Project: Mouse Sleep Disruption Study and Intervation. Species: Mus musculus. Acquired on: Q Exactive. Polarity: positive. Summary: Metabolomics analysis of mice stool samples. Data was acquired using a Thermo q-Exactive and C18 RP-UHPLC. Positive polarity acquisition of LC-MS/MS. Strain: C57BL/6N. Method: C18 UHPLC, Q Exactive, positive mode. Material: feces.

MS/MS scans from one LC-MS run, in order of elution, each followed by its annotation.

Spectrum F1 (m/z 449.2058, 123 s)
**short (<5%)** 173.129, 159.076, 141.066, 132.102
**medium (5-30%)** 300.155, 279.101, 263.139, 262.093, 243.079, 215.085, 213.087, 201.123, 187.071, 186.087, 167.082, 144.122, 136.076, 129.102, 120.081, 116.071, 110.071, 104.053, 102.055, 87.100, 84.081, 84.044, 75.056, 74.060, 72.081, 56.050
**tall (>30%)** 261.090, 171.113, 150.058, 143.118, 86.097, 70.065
Ion C18H33N4O7S+, likely [M+H]+ of C18H32N4O7S; structure open. Class: Polypeptides.
Structure candidates for C18H32N4O7S [M+H]+, most likely first: CCC(C)C(NC(=O)CN)C(=O)NC(CCC(=O)O)C(=O)NC(CCSC)C(=O)O (in silico) (0.14) | something else (0.86)

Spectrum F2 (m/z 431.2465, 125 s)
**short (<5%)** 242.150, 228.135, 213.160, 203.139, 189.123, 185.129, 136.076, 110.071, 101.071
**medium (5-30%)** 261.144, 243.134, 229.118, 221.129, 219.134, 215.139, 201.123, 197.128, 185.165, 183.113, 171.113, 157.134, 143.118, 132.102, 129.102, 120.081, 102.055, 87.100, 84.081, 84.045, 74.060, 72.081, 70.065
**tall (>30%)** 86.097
Ion C19H35N4O7+, likely [M+H]+ of C19H34N4O7; structure open. Class: Polypeptides.

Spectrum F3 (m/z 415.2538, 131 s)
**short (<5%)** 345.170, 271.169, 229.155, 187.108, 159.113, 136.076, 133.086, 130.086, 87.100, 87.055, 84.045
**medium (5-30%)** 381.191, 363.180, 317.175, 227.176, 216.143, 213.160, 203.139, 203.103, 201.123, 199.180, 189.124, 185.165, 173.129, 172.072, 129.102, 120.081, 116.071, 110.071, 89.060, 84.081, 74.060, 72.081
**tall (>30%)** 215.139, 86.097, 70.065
Ion C19H35N4O6+, likely [M+H]+ of C19H34N4O6; structure open.

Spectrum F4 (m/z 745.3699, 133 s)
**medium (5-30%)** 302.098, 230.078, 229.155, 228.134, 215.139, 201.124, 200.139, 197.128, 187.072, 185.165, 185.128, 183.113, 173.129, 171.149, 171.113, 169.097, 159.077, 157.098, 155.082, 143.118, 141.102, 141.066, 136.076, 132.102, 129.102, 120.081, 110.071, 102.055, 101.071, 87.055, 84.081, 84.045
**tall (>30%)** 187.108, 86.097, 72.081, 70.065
Level 4: C30H57N4O17+.

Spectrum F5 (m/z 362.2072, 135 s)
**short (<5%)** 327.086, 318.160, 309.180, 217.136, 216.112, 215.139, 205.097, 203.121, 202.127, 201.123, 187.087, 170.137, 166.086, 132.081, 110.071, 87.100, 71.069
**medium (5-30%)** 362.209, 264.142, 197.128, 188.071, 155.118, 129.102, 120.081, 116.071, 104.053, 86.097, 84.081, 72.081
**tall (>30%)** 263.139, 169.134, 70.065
Ion C19H28N3O4+, likely [M+H]+ of C19H27N3O4; structure open.
Structure candidates for C19H27N3O4 [M+H]+, most likely first: Pro-Phe-Val, CC(C)C(NC(=O)C(Cc1ccccc1)NC(=O)C1CCCN1)C(=O)O (0.09) | Phe-Pro-Val, CC(C)C(NC(=O)C1CCCN1C(=O)C(N)Cc1ccccc1)C(=O)O (0.03) | something else (0.88)
